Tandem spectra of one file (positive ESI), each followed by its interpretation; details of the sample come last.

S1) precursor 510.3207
176.0703: 17 [C10H10NO2+], 216.1015: 22 [C13H14NO2+], 273.2206: 17 [C19H29O+],
450.2990: 100 [C29H40NO3+ loss of C2H4O2], 510.3180: 65 [C31H44NO5+ precursor]
-> Ion formula probably C31H44NO5+. (p = 0.87). It comes off at 837 s.

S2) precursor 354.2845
59.0497: 11 [C3H7O+], 87.0443: 6 [C4H7O2+], 103.0755: 100 [C5H11O2+],
119.0702: 5 [C5H11O3+], 175.1326: 14 [C9H19O3+ loss of C8H21NO3], 354.2874: 14 [C17H40NO6+ precursor]
-> Likely formula C17H36O6 ([M+NH4]+, ion C17H40NO6+). (p = 0.93). It comes off at 847 s.
Structure candidates for C17H36O6 [M+NH4]+, most likely first: CCCCOCCOCCOCOCCOCCOCCCC 42%; other 58%

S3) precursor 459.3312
83.0860: 6 [C6H11+], 97.1014: 17 [C7H13+], 107.0857: 6 [C8H11+],
121.1012: 7 [C9H13+], 125.0960: 38 [C8H13O+], 135.1171: 5 [C10H15+],
153.0912: 4 [C9H13O2+], 171.1007: 14 [C9H15O3+], 189.1118: 100 [C9H17O4+],
217.1951: 9 [C16H25+], 235.2054: 10 [C16H27O+], 253.2158: 13 [C16H29O2+],
369.2781: 8 [C25H37O2+ loss of H10O5], 387.2876: 14, 399.3068: 13,
405.2991: 84 [C25H41O4+ loss of 3 H2O], 423.3095: 85 [C25H43O5+ loss of 2 H2O], 441.3178: 14,
459.3288: 13 [C25H47O7+ precursor]
-> Likely formula C25H46O7 ([M+H]+, ion C25H47O7+). (p = 0.98). It comes off at 839 s.

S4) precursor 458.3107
112.0758: 1 [C6H10NO+], 114.0549: 7 [C5H8NO2+], 156.0652: 12 [C7H10NO3+],
158.0809: 26 [C7H12NO3+], 160.0605: 4 [C6H10NO4+], 172.0600: 2 [C7H10NO4+],
202.0706: 12 [C8H12NO5+], 364.2853: 1, 376.2840: 1 [C23H38NO3+ loss of CH6O4],
392.2788: 3 [C23H38NO4+ loss of CH6O3], 394.2945: 19 [C23H40NO4+ loss of CH2O2 + H2O], 404.2782: 1 [C24H38NO4+ loss of 3 H2O],
412.3051: 21 [C23H42NO5+ loss of CH2O2], 422.2889: 2 [C24H40NO5+ loss of 2 H2O], 440.2983: 5,
458.3105: 100 [C24H44NO7+ precursor]
-> The ion is C24H44NO7+. (p = 0.98). It comes off at 816 s.

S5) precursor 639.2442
79.1005: 2, 215.7933: 2, 354.1407: 2,
369.3120: 2, 515.2076: 3 [C32H27N4O3+ loss of C3H8O5], 528.5747: 2,
533.2164: 7, 545.2191: 5 [C33H29N4O4+ loss of C2H6O4], 551.2297: 2,
561.2126: 26 [C33H29N4O5+ loss of C2H6O3], 571.1920: 5, 589.2066: 8 [C34H29N4O6+ loss of CH6O2],
593.2380: 4 [C34H33N4O6+ loss of CH2O2], 607.2084: 2, 621.2337: 24 [C35H33N4O7+ loss of H2O],
621.3298: 3, 639.2427: 100 [C35H35N4O8+ precursor]
-> Likely formula C35H34N4O8 ([M+H]+, ion C35H35N4O8+). (p = 0.93). It comes off at 840 s.

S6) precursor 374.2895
72.0448: 11 [C3H6NO+], 74.0605: 4 [C3H8NO+], 76.0397: 5 [C2H6NO2+],
88.0396: 9 [C3H6NO2+], 95.0857: 3 [C7H11+], 118.0498: 55 [C4H8NO3+],
308.2574: 3 [C19H34NO2+ loss of CH6O3], 310.2734: 3 [C19H36NO2+ loss of CH2O2 + H2O], 338.2680: 6 [C20H36NO3+ loss of 2 H2O],
356.2784: 12 [C20H38NO4+ loss of H2O], 374.2892: 100 [C20H40NO5+ precursor]
-> Likely formula C20H39NO5 ([M+H]+, ion C20H40NO5+). (p = 0.89). It comes off at 817 s.

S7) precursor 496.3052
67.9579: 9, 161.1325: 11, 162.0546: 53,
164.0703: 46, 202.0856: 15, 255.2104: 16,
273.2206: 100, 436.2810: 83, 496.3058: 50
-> Unassigned. It comes off at 830 s.

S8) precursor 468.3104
253.1945: 19 [C19H25+], 271.2050: 100 [C19H27O+ loss of C10H15NO3], 408.2886: 20 [C27H38NO2+ loss of C2H4O2]
-> Likely formula C29H41NO4 ([M+H]+, ion C29H42NO4+). (p = 0.74). It comes off at 858 s.
Structure candidates for C29H41NO4 [M+H]+, most likely first: CC(=O)OC1CCC2(C)C(C1)C(=O)CC1C2CCC2(C)C(C(C)c3ncc(C)cc3O)CCC12 19%; CC(=O)OC1CC2C3CC=C4CC(O)CCC4(C)C3CCC2(C)C1C(C)c1ncc(C)cc1O (in silico) 3%; other 78%

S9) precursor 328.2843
60.0448: 6 [C2H6NO+], 74.0605: 100 [C3H8NO+], 89.0601: 5,
264.8727: 12, 282.8828: 12, 293.2088: 7,
328.2831: 51 [C19H38NO3+ precursor]
-> The ion is C19H38NO3+. (p = 0.99). It comes off at 850 s.

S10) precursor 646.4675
97.0025: 7, 114.0913: 29 [C6H12NO+], 127.1116: 10 [C8H15O+],
161.1322: 11 [C12H17+], 255.2102: 26 [C19H27+], 273.2207: 100 [C19H29O+],
314.2317: 14 [C17H32NO4+], 586.4461: 94 [C36H60NO5+ loss of C2H4O2], 628.4579: 7 [C38H62NO6+ loss of H2O],
646.4769: 27
-> Level 4: C38H63NO7 | [M+H]+. It comes off at 834 s.

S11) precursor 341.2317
67.0548: 5 [C5H7+], 67.9482: 12, 81.0701: 19 [C6H9+],
83.0858: 4 [C6H11+], 95.0857: 10 [C7H11+], 99.0807: 4 [C6H11O+],
119.0857: 5 [C9H11+], 135.1165: 14 [C10H15+], 137.1325: 15 [C10H17+],
147.1163: 15 [C11H15+ loss of C8H18O5], 165.1273: 9 [C11H17O+ loss of C8H16O4], 183.1375: 28 [C11H19O2+ loss of C8H14O3],
183.1737: 7 [C12H23O+ loss of C7H10O4], 211.1692: 11 [C13H23O2+ loss of C6H10O3], 249.1843: 4 [C16H25O2+ loss of C3H8O3],
259.1689: 7 [C17H23O2+ loss of C2H10O3], 277.1788: 31 [C17H25O3+ loss of C2H8O2], 295.1902: 9 [C17H27O4+ loss of C2H6O],
295.2236: 6, 323.2207: 100 [C19H31O4+ loss of H2O], 341.2320: 51 [C19H33O5+ precursor]
-> The ion is C19H33O5+. (p = 0.96). It comes off at 818 s.

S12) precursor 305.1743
57.0332: 5 [C3H5O+], 133.0645: 6 [C9H9O+ loss of C9H16O3], 149.0594: 15 [C9H9O2+ loss of C9H16O2],
191.0698: 13 [C11H11O3+ loss of C7H14O], 231.1374: 100 [C15H19O2+ loss of C3H6O2], 241.1585: 6 [C17H21O+ loss of CH2O2 + H2O],
259.1685: 5 [C17H23O2+ loss of CH2O2], 287.1634: 29 [C18H23O3+ loss of H2O], 305.1750: 70 [C18H25O4+ precursor]
-> The ion is C18H25O4+. (p = 1.00). It comes off at 834 s.

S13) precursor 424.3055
108.0445: 18 [C6H6NO+], 126.0549: 54 [C6H8NO2+], 424.3050: 100 [C24H42NO5+ precursor]
-> The ion is C24H42NO5+. (p = 0.99). It comes off at 827 s.

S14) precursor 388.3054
58.0658: 2 [C3H8N+], 86.0604: 11 [C4H8NO+], 88.0760: 5 [C4H10NO+],
90.0553: 4 [C3H8NO2+], 102.0551: 5 [C4H8NO2+], 104.0708: 2 [C4H10NO2+],
132.0654: 38 [C5H10NO3+], 322.2709: 2, 324.2891: 5 [C20H38NO2+ loss of CH2O2 + H2O],
342.2991: 5 [C20H40NO3+ loss of CH2O2], 352.2834: 4 [C21H38NO3+ loss of 2 H2O], 370.2940: 10 [C21H40NO4+ loss of H2O],
371.2255: 2, 388.3049: 100 [C21H42NO5+ precursor]
-> Likely formula C21H41NO5 ([M+H]+, ion C21H42NO5+). (p = 0.84). It comes off at 822 s.

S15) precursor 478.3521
96.0256: 7, 136.8300: 7, 161.1322: 17 [C12H17+],
255.2094: 17, 259.2049: 14 [C18H27O+], 273.2205: 100 [C19H29O+],
274.1898: 8, 277.2156: 63 [C18H29O2+], 295.2285: 17,
323.2208: 12 [C19H31O4+ loss of C9H17NO], 369.2266: 18, 379.2433: 28,
401.3055: 42 [C26H41O3+ loss of C2H7NO2], 443.2258: 32, 460.3005: 32,
461.2369: 15
-> The ion is C28H48NO5+. (p = 0.93). It comes off at 833 s.

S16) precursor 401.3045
161.1322: 9 [C12H17+], 255.2102: 13 [C19H27+ loss of C7H14O3], 273.2206: 100 [C19H29O+ loss of C7H12O2],
401.3040: 25 [C26H41O3+ precursor]
-> The ion is C26H41O3+. (p = 1.00). It comes off at 830 s.

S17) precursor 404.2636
99.0806: 11 [C6H11O+], 139.1115: 12 [C9H15O+], 151.1111: 7 [C10H15O+],
259.2047: 6 [C18H27O+ loss of C2H11NO6], 277.2155: 67 [C18H29O2+ loss of C2H9NO5], 295.2259: 100 [C18H31O3+ loss of C2H7NO4],
323.2208: 13 [C19H31O4+ loss of CH7NO3], 341.2309: 13 [C19H33O5+ loss of CH5NO2], 369.2256: 7,
387.2365: 7 [C20H35O7+ loss of NH3]
-> Likely formula C20H34O7 ([M+NH4]+, ion C20H38NO7+). (p = 0.90). It comes off at 856 s.

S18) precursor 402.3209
58.0657: 5 [C3H8N+], 60.0450: 2 [C2H6NO+], 81.0700: 2 [C6H9+],
86.0604: 9 [C4H8NO+], 88.0760: 9 [C4H10NO+], 100.0759: 16 [C5H10NO+],
102.0918: 7 [C5H12NO+], 104.0707: 11 [C4H10NO2+], 116.0706: 13 [C5H10NO2+],
118.0860: 3 [C5H12NO2+], 146.0809: 60 [C6H12NO3+], 160.0969: 2 [C7H14NO3+],
338.3043: 3 [C21H40NO2+ loss of CH2O2 + H2O], 356.3158: 3 [C21H42NO3+ loss of CH2O2], 384.3097: 7 [C22H42NO4+ loss of H2O],
402.3205: 100 [C22H44NO5+ precursor]
-> The ion is C22H44NO5+. (p = 0.99). It comes off at 845 s.

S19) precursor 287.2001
57.0340: 1 [C3H5O+], 67.0546: 1 [C5H7+], 85.0648: 1 [C5H9O+],
107.0855: 1 [C8H11+ loss of C11H16O2], 109.1013: 1 [C8H13+ loss of C11H14O2], 119.9936: 5,
149.0597: 2 [C9H9O2+ loss of C10H18], 161.0593: 2 [C10H9O2+ loss of C9H18], 171.0799: 6 [C12H11O+ loss of C7H16O],
171.1014: 1, 187.1118: 1 [C13H15O+ loss of C6H12O], 189.0913: 1 [C12H13O2+ loss of C7H14],
191.0701: 1, 213.1269: 16 [C15H17O+ loss of C4H10O], 227.1425: 22 [C16H19O+ loss of C3H8O],
231.1373: 18 [C15H19O2+ loss of C4H8], 259.1673: 1, 269.1890: 18 [C19H25O+ loss of H2O],
287.1995: 100 [C19H27O2+ precursor]
-> The ion is C19H27O2+. (p = 1.00). It comes off at 842 s.

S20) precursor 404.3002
60.0450: 7 [C2H6NO+], 74.0605: 4 [C3H8NO+], 84.0447: 7 [C4H6NO+],
88.0397: 7 [C3H6NO2+], 95.0858: 4 [C7H11+], 102.0552: 19 [C4H8NO2+],
104.0708: 10 [C4H10NO2+], 106.0500: 11 [C3H8NO3+], 118.0499: 14 [C4H8NO3+],
130.0497: 16 [C5H8NO3+], 148.0602: 76 [C5H10NO4+], 340.2844: 4 [C20H38NO3+ loss of CH2O2 + H2O],
358.2960: 3, 368.2805: 3, 386.2905: 7 [C21H40NO5+ loss of H2O],
404.2997: 100 [C21H42NO6+ precursor]
-> Likely formula C21H41NO6 ([M+H]+, ion C21H42NO6+). (p = 0.97). It comes off at 818 s.

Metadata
Source: Solanum pseudoquina
Acquired on: Q Exactive Plus
Preparation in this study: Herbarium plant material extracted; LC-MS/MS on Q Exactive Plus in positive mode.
Material: herbarium plant specimen
Method: positive mode, Q Exactive Plus
Dataset: RFA Herbarium Solanum samples 2018
